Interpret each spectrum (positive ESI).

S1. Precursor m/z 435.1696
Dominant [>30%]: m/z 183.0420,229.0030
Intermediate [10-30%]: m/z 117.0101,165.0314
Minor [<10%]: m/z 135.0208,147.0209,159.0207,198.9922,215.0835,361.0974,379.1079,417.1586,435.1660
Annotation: C19H33O7P2+; most likely C19H32O7P2 as [M+H]+. No structure assigned. (p = 0.94). RT 456 s.
Possible structures for C19H32O7P2 [M+H]+ (probability): CC(C)(C)c1ccc(OP2OCC(CO)(COP(O)O)CO2)c(C(C)(C)C)c1 (in silico): 0.20 | something else: 0.80
Peaks: m/z 435.1660 C19H33O7P2+ precursor | m/z 379.1079 C15H25O7P2+ | m/z 229.0030 C5H11O6P2+ | m/z 165.0314 C5H10O4P+ | m/z 147.0209 C5H8O3P+

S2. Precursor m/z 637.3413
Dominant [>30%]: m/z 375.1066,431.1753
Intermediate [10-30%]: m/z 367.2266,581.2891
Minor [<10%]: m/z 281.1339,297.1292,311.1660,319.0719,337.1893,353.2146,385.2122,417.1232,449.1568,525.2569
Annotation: Formula C36H41FN8O2 ([M+H]+), rings plus double bonds: 20. No structure assigned. RT 963 s.
Peaks: m/z 581.2891 C33H36FN7O2+• | m/z 385.2122 C23H25N6+ | m/z 375.1066 C26H14FNO+• | m/z 367.2266 C17H28FN6O2+ | m/z 353.2146 C21H26FN4+ | m/z 311.1660 C18H20FN4+

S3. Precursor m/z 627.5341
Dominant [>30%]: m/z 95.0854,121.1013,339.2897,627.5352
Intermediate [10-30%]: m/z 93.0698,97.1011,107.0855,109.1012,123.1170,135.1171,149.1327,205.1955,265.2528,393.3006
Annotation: C41H71O4+; most likely C41H72O5 as [M+H-H2O]+. No structure assigned. (p = 0.96). RT 1008 s.
Peaks: m/z 627.5352 C41H71O4+ precursor | m/z 393.3006 C24H41O4+ | m/z 339.2897 C21H39O3+ | m/z 265.2528 C18H33O+ | m/z 205.1955 C15H25+ | m/z 149.1327 C11H17+ | m/z 135.1171 C10H15+ | m/z 123.1170 C9H15+ | m/z 121.1013 C9H13+ | m/z 109.1012 C8H13+ | m/z 107.0855 C8H11+ | m/z 97.1011 C7H13+ | m/z 95.0854 C7H11+ | m/z 93.0698 C7H9+

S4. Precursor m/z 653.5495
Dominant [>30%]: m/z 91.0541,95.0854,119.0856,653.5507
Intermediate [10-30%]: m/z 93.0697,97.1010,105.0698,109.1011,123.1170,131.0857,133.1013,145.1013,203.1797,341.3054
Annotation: Ion formula C43H73O4+; adduct and structure open. (p = 0.98). RT 1087 s.
Peaks: m/z 653.5507 C43H73O4+ precursor | m/z 341.3054 C21H41O3+ | m/z 203.1797 C15H23+ | m/z 145.1013 C11H13+ | m/z 133.1013 C10H13+ | m/z 131.0857 C10H11+ | m/z 123.1170 C9H15+ | m/z 119.0856 C9H11+ | m/z 109.1011 C8H13+ | m/z 105.0698 C8H9+ | m/z 97.1010 C7H13+ | m/z 95.0854 C7H11+ | m/z 93.0697 C7H9+ | m/z 91.0541 C7H7+

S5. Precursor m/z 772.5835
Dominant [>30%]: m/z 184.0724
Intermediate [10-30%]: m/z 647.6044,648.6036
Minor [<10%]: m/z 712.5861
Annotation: Ion formula C43H83NO8P+; adduct and structure open. (p = 0.97). RT 1187 s.
Peaks: m/z 184.0724 C9H12O4+•

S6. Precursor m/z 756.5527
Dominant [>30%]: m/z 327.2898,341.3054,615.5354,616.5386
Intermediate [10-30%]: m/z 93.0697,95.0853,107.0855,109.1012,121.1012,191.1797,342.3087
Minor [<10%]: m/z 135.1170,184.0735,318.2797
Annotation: Ion formula C42H79NO8P+; adduct and structure open. (p = 1.00). RT 1295 s.
Peaks: m/z 615.5354 C40H71O4+ | m/z 341.3054 C21H41O3+ | m/z 327.2898 C20H39O3+ | m/z 318.2797 C21H36NO+ | m/z 191.1797 C14H23+ | m/z 184.0735 C5H15NO4P+ | m/z 135.1170 C10H15+ | m/z 121.1012 C9H13+ | m/z 109.1012 C8H13+ | m/z 107.0855 C8H11+ | m/z 95.0853 C7H11+ | m/z 93.0697 C7H9+

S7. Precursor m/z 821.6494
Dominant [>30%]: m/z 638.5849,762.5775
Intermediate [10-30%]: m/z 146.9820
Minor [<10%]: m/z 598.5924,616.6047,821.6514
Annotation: C46H91N2NaO6P+; most likely C46H91N2O6P as [M+Na]+. No structure assigned. (p = 0.99). RT 1370 s.
Peaks: m/z 821.6514 C46H91N2NaO6P+ precursor | m/z 762.5775 C43H82NNaO6P+ | m/z 146.9820 C2H5NaO4P+

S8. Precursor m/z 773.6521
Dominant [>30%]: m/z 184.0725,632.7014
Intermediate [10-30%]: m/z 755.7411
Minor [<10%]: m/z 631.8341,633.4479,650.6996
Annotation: Level 3: SM 39:1;O2 | C44H89N2O6P | [M+H]+. RT 1371 s.
Peaks: m/z 184.0725 C5H15NO4P+

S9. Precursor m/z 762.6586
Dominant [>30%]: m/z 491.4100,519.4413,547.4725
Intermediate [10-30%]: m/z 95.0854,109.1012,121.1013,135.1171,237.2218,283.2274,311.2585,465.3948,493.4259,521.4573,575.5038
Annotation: Lipid: TG 44:3 (C47H84O6, [M+NH4]+). RT 1545 s.
Peaks: m/z 575.5038 C37H67O4+ | m/z 547.4725 C35H63O4+ | m/z 521.4573 C33H61O4+ | m/z 519.4413 C33H59O4+ | m/z 493.4259 C31H57O4+ | m/z 491.4100 C31H55O4+ | m/z 465.3948 C29H53O4+ | m/z 311.2585 C19H35O3+ | m/z 283.2274 C17H31O3+ | m/z 237.2218 C16H29O+ | m/z 135.1171 C10H15+ | m/z 121.1013 C9H13+ | m/z 109.1012 C8H13+ | m/z 95.0854 C7H11+

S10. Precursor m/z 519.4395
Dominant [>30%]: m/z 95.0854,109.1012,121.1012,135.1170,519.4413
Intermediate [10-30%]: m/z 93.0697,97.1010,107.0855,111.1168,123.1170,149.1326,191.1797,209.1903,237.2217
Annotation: Ion formula C33H59O4+; adduct and structure open. (p = 0.96). RT 1570 s.
Peaks: m/z 519.4413 C33H59O4+ precursor | m/z 237.2217 C16H29O+ | m/z 209.1903 C14H25O+ | m/z 191.1797 C14H23+ | m/z 149.1326 C11H17+ | m/z 135.1170 C10H15+ | m/z 123.1170 C9H15+ | m/z 121.1012 C9H13+ | m/z 111.1168 C8H15+ | m/z 109.1012 C8H13+ | m/z 107.0855 C8H11+ | m/z 97.1010 C7H13+ | m/z 95.0854 C7H11+ | m/z 93.0697 C7H9+

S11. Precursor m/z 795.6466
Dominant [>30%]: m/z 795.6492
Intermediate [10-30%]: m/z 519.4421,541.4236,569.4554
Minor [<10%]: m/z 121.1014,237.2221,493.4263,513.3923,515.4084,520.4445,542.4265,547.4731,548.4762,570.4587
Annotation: C49H88NaO6+; most likely C49H88O6 as [M+Na]+. No structure assigned. (p = 0.92). RT 1573 s.
Peaks: m/z 795.6492 C49H88NaO6+ precursor | m/z 547.4731 C35H63O4+ | m/z 519.4421 C33H59O4+ | m/z 493.4263 C31H57O4+ | m/z 237.2221 C16H29O+ | m/z 121.1014 C9H13+

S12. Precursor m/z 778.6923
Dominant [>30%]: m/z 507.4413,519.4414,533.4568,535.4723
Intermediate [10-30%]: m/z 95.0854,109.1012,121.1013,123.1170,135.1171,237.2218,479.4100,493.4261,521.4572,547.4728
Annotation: triacylglycerol; TG 45:2; C48H88O6; [M+NH4]+. RT 1586 s.
Peaks: m/z 547.4728 C35H63O4+ | m/z 535.4723 C34H63O4+ | m/z 533.4568 C34H61O4+ | m/z 521.4572 C33H61O4+ | m/z 519.4414 C33H59O4+ | m/z 507.4413 C32H59O4+ | m/z 493.4261 C31H57O4+ | m/z 479.4100 C30H55O4+ | m/z 237.2218 C16H29O+ | m/z 135.1171 C10H15+ | m/z 123.1170 C9H15+ | m/z 121.1013 C9H13+ | m/z 109.1012 C8H13+ | m/z 95.0854 C7H11+

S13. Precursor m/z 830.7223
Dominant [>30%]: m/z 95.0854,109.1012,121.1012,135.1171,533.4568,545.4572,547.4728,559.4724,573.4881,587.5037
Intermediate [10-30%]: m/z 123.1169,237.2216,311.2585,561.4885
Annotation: Lipid: TG 49:4 (C52H92O6, [M+NH4]+). RT 1597 s.
Peaks: m/z 587.5037 C38H67O4+ | m/z 573.4881 C37H65O4+ | m/z 561.4885 C36H65O4+ | m/z 559.4724 C36H63O4+ | m/z 547.4728 C35H63O4+ | m/z 545.4572 C35H61O4+ | m/z 533.4568 C34H61O4+ | m/z 311.2585 C19H35O3+ | m/z 237.2216 C16H29O+ | m/z 135.1171 C10H15+ | m/z 123.1169 C9H15+ | m/z 121.1012 C9H13+ | m/z 109.1012 C8H13+ | m/z 95.0854 C7H11+

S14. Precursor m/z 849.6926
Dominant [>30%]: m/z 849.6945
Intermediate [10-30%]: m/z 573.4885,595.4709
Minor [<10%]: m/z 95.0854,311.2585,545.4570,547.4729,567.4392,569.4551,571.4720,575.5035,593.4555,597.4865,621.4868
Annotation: C53H94NaO6+; most likely C53H94O6 as [M+Na]+. No structure assigned. Likely class: Glycerolipids. (p = 0.92). RT 1621 s.
Peaks: m/z 849.6945 C53H94NaO6+ precursor | m/z 621.4868 C39H66NaO4+ | m/z 593.4555 C37H62NaO4+ | m/z 573.4885 C37H65O4+ | m/z 547.4729 C35H63O4+ | m/z 545.4570 C35H61O4+ | m/z 311.2585 C19H35O3+ | m/z 95.0854 C7H11+

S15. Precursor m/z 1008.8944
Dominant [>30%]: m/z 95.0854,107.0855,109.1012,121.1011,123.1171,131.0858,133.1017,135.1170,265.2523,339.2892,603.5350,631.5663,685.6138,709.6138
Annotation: Level 3: TG 62:6 | C65H114O6 | [M+NH4]+. RT 1748 s.
Peaks: m/z 709.6138 C47H81O4+ | m/z 685.6138 C45H81O4+ | m/z 631.5663 C41H75O4+ | m/z 603.5350 C39H71O4+ | m/z 339.2892 C21H39O3+ | m/z 265.2523 C18H33O+ | m/z 135.1170 C10H15+ | m/z 133.1017 C10H13+ | m/z 131.0858 C10H11+ | m/z 123.1171 C9H15+ | m/z 121.1011 C9H13+ | m/z 109.1012 C8H13+ | m/z 107.0855 C8H11+ | m/z 95.0854 C7H11+

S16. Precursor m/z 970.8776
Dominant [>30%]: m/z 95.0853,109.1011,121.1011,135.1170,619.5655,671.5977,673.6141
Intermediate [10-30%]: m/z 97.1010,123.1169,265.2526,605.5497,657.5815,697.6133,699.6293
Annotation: [M+NH4]+ of TG 59:4, C62H112O6 (rule-based lipid annotation). RT 1753 s.
Peaks: m/z 699.6293 C46H83O4+ | m/z 697.6133 C46H81O4+ | m/z 673.6141 C44H81O4+ | m/z 671.5977 C44H79O4+ | m/z 657.5815 C43H77O4+ | m/z 619.5655 C40H75O4+ | m/z 605.5497 C39H73O4+ | m/z 265.2526 C18H33O+ | m/z 135.1170 C10H15+ | m/z 123.1169 C9H15+ | m/z 121.1011 C9H13+ | m/z 109.1011 C8H13+ | m/z 97.1010 C7H13+ | m/z 95.0853 C7H11+

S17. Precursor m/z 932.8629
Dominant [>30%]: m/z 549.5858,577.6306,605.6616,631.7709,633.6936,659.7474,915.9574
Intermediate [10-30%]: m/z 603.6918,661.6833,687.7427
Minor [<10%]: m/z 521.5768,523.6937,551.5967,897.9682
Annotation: Ion formula C59H114NO6+; adduct and structure open. (p = 0.94). RT 1762 s.
Peaks: m/z 661.6833 C45H89O2+ | m/z 633.6936 C44H89O+ | m/z 605.6616 C42H85O+ | m/z 577.6306 C40H81O+

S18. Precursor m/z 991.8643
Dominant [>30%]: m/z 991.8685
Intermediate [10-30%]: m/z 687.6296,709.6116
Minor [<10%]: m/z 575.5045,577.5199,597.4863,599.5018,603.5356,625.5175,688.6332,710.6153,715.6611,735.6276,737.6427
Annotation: Tentative composition C63H116NaO6+. RT 1811 s.
Peaks: m/z 991.8685 C63H116NaO6+ precursor | m/z 735.6276 C47H84NaO4+ | m/z 603.5356 C39H71O4+ | m/z 577.5199 C37H69O4+ | m/z 575.5045 C37H67O4+

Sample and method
Organism: Homo sapiens
Acquired on: LTQ Orbitrap Velos
Sample metadata: method: lipidomics LC-MS/MS positive mode, LTQ Orbitrap Velos; material: hepatocarcinoma cell line cells; treatment: mock infection (no virus); time: 48 h; extract: chloroform/methanol lipid phase (MPLEx)
Dataset: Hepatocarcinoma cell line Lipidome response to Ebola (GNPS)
Keywords: omics, lipidomics, Ebola
MassIVE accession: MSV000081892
